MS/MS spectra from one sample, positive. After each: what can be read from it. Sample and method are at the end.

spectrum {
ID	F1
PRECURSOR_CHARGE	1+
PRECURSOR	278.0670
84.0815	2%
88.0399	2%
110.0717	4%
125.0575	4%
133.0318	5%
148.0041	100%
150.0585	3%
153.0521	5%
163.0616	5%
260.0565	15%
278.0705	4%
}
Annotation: C8H17NNaO6S+; most likely C8H17NO6S as [M+Na]+. No structure assigned. Likely class: Fatty Acyls. Estimated probability 0.99. It comes off at 0.6 min.
Candidates for C8H17NO6S [M+Na]+, with the chance of each: CC(C)(CO)C(O)C(=O)NCCS(=O)(=O)O: 31%; none of these: 69%
Peak assignments: 278.0705 C8H17NNaO6S+ (precursor); 260.0565 C8H15NNaO5S+ loss of H2O; 153.0521 C6H10NaO3+ loss of C2H7NO3S; 133.0318 C5H9O2S+ loss of C3H8NNaO4; 125.0575 C5H10NaO2+ loss of C3H7NO4S

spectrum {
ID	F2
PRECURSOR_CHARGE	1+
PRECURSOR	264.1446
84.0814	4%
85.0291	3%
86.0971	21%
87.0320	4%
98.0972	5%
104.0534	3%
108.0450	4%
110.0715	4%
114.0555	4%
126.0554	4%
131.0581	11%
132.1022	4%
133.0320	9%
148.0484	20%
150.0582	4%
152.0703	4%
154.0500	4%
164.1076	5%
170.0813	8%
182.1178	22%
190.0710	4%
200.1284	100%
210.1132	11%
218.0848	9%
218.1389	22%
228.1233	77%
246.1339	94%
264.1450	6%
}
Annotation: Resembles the [M+H]+ spectrum of a known compound (CC(C)CC(NC(C=O)C(O)C(O)C(O)CO)C(=O)O, m/z 294.1547); the precursor differs by -CH2O. Formula C11H21NO6, [M+H]+. The scaffold is a hypothesis. It comes off at 0.6 min.
Peak assignments: 264.1450 C11H22NO6+ (precursor); 246.1339 C11H20NO5+ loss of H2O; 228.1233 C11H18NO4+ loss of 2 H2O; 218.1389 C10H20NO4+ loss of CH2O2; 210.1132 C11H16NO3+ loss of 3 H2O; 200.1284 C10H18NO3+ loss of CH2O2 + H2O; 190.0710 C7H12NO5+ loss of C4H10O; 182.1178 C10H16NO2+ loss of CH6O4; 164.1076 C10H14NO+ loss of CH8O5; 132.1022 C6H14NO2+ loss of C5H8O4; 126.0554 C6H8NO2+ loss of C5H14O4; 114.0555 C5H8NO2+ loss of C6H14O4; 98.0972 C6H12N+ loss of C5H10O6; 86.0971 C5H12N+ loss of C6H10O6; 85.0291 C4H5O2+ loss of C7H17NO4

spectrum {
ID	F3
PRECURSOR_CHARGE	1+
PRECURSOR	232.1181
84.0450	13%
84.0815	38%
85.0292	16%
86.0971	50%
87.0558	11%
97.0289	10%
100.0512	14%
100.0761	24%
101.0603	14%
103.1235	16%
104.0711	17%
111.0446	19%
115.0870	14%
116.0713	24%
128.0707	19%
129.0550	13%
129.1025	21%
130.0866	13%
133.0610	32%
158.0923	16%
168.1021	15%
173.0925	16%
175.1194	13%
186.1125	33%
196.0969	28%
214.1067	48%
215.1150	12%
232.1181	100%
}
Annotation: The ion is C10H18NO5+. Estimated probability 0.93. It comes off at 0.4 min.
Peak assignments: 232.1181 C10H18NO5+ (precursor); 196.0969 C10H14NO3+ loss of 2 H2O; 186.1125 C9H16NO3+ loss of CH2O2; 168.1021 C9H14NO2+ loss of CH2O2 + H2O; 130.0866 C6H12NO2+ loss of C4H6O3; 129.0550 C6H9O3+ loss of C4H9NO2; 128.0707 C6H10NO2+ loss of C4H8O3; 116.0713 C5H10NO2+ loss of C5H8O3; 111.0446 C6H7O2+ loss of C4H11NO3; 104.0711 C4H10NO2+ loss of C6H8O3; 101.0603 C5H9O2+ loss of C5H9NO3; 100.0761 C5H10NO+ loss of C5H8O4; 97.0289 C5H5O2+ loss of C5H13NO3; 86.0971 C5H12N+ loss of C5H6O5; 85.0292 C4H5O2+ loss of C6H13NO3; 84.0815 C5H10N+ loss of C5H8O5; 84.0450 C4H6NO+ loss of C6H12O4

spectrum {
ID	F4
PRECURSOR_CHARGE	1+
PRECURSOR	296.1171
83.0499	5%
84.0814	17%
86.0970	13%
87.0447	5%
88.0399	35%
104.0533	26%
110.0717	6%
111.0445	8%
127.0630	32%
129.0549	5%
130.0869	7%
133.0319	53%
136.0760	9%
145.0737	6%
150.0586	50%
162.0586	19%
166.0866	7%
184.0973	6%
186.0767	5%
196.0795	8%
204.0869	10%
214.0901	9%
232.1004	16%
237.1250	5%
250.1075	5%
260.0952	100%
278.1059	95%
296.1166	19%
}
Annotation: C11H22NO6S+; most likely C11H21NO6S as [M+H]+. No structure assigned. Estimated probability 0.95. It comes off at 0.7 min.
Candidates for C11H21NO6S [M+H]+, with the chance of each: CSCCC(NCC1(O)OC(C)C(O)C1O)C(=O)O (in silico): 15%; CSCCC(NC1OC(C)C(O)C(O)C1O)C(=O)O (in silico): 4%; none of these: 81%
Peak assignments: 296.1166 C11H22NO6S+ (precursor); 278.1059 C11H20NO5S+ loss of H2O; 260.0952 C11H18NO4S+ loss of 2 H2O; 232.1004 C10H18NO3S+ loss of CH2O2 + H2O; 214.0901 C10H16NO2S+ loss of CH6O4; 204.0869 C8H14NO5+ loss of C3H8OS; 196.0795 C10H14NOS+ loss of CH8O5; 186.0767 C8H12NO4+ loss of C3H10O2S; 184.0973 C9H14NO3+ loss of C2H8O3S; 166.0866 C9H12NO2+ loss of C2H10O4S; 162.0586 C6H12NO2S+ loss of C5H10O4; 150.0586 C5H12NO2S+ loss of C6H10O4; 136.0760 C8H10NO+ loss of C3H12O5S; 133.0319 C5H9O2S+ loss of C6H13NO4; 130.0869 C6H12NO2+ loss of C5H10O4S; 129.0549 C6H9O3+ loss of C5H13NO3S; 111.0445 C6H7O2+ loss of C5H15NO4S; 104.0533 C4H10NS+ loss of C7H12O6; 88.0399 C3H6NO2+; 87.0447 C4H7O2+; 86.0970 C5H12N+; 84.0814 C5H10N+; 83.0499 C5H7O+

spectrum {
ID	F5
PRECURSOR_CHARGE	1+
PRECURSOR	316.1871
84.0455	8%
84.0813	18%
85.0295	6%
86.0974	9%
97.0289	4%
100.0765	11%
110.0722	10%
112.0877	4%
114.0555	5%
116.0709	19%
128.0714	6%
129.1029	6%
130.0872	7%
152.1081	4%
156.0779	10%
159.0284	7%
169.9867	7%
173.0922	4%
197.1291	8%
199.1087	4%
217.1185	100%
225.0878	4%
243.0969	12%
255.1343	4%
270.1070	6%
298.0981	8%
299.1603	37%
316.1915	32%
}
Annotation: Level 4: C14H25N3O5 | [M+H]+. It comes off at 0.4 min.
Peak assignments: 299.1603 C14H23N2O5+ loss of NH3; 217.1185 C9H17N2O4+ loss of C5H9NO; 199.1087 C9H15N2O3+ loss of C5H11NO2; 197.1291 C10H17N2O2+ loss of C4H9NO3; 173.0922 C7H13N2O3+ loss of C7H13NO2; 159.0284 C6H7O5+ loss of C8H19N3; 156.0779 C6H10N3O2+ loss of C8H16O3; 130.0872 C6H12NO2+ loss of C8H14N2O3; 129.1029 C6H13N2O+ loss of C8H13NO4; 128.0714 C6H10NO2+ loss of C8H16N2O3; 116.0709 C5H10NO2+; 114.0555 C5H8NO2+; 110.0722 C5H8N3+; 100.0765 C5H10NO+; 97.0289 C5H5O2+; 86.0974 C5H12N+; 85.0295 C4H5O2+; 84.0813 C5H10N+; 84.0455 C4H6NO+

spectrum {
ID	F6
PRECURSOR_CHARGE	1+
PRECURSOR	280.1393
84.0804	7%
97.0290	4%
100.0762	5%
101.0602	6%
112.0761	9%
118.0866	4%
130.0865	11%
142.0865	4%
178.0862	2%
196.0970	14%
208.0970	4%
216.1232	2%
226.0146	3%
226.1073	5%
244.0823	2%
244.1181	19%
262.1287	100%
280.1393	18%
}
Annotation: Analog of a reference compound (CC(CO)NC(C=O)C(O)C(O)C(O)CO); mass difference +42.0106, +C2H2O. Likely C11H21NO7, observed as [M+H]+. The link is tentative. It comes off at 0.4 min.
Peak assignments: 280.1393 C11H22NO7+ (precursor); 262.1287 C11H20NO6+ loss of H2O; 244.1181 C11H18NO5+ loss of 2 H2O; 226.1073 C11H16NO4+ loss of 3 H2O; 216.1232 C10H18NO4+ loss of CH2O2 + H2O; 208.0970 C11H14NO3+ loss of H8O4; 196.0970 C10H14NO3+ loss of CH8O4; 142.0865 C7H12NO2+ loss of C4H10O5; 130.0865 C6H12NO2+ loss of C5H10O5; 118.0866 C5H12NO2+ loss of C6H10O5; 112.0761 C6H10NO+ loss of C5H12O6; 100.0762 C5H10NO+ loss of C6H12O6; 97.0290 C5H5O2+ loss of C6H17NO5; 84.0804 C5H10N+ loss of C6H12O7

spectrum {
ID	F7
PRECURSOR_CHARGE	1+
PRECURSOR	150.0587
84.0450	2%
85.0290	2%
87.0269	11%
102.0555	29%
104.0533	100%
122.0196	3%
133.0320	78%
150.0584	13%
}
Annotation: The ion is C5H12NO2S+. Likely class: Carboxylic acids and derivatives. Estimated probability 1.00. It comes off at 0.5 min.
Peak assignments: 150.0584 C5H12NO2S+ (precursor); 133.0320 C5H9O2S+ loss of NH3; 104.0533 C4H10NS+ loss of CH2O2; 102.0555 C4H8NO2+ loss of CH4S; 87.0269 C4H7S+ loss of CH5NO2

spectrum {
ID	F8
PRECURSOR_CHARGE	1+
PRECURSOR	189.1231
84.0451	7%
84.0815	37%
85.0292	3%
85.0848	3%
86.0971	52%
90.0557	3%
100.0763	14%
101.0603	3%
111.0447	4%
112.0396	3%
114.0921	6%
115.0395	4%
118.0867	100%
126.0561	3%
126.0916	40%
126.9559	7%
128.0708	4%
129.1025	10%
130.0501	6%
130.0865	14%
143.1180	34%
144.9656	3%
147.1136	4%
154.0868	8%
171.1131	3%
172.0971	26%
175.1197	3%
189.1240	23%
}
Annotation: C8H17N2O3+; most likely C8H16N2O3 as [M+H]+. No structure assigned. Estimated probability 0.91. It comes off at 0.5 min.
Peak assignments: 189.1240 C8H17N2O3+ (precursor); 172.0971 C8H14NO3+ loss of NH3; 154.0868 C8H12NO2+ loss of H2O + NH3; 143.1180 C7H15N2O+ loss of CH2O2; 130.0865 C6H12NO2+ loss of C2H5NO; 130.0501 C5H8NO3+ loss of C3H9N; 129.1025 C6H13N2O+ loss of C2H4O2; 126.0916 C7H12NO+ loss of CH5NO2; 118.0867 C5H12NO2+ loss of C3H5NO; 114.0921 C6H12NO+ loss of C2H5NO2; 111.0447 C6H7O2+ loss of C2H10N2O; 100.0763 C5H10NO+ loss of C3H7NO2; 86.0971 C5H12N+ loss of C3H5NO3; 84.0815 C5H10N+ loss of C3H7NO3; 84.0451 C4H6NO+ loss of C4H11NO2

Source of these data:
Source: Mus musculus
Acquired on: Q Exactive
Method: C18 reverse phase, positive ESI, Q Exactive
Material: feces
Health: healthy
Extract: methanol-water (4:1)
Project: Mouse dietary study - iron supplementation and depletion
Tags: Dietary study, iron, metals
Repository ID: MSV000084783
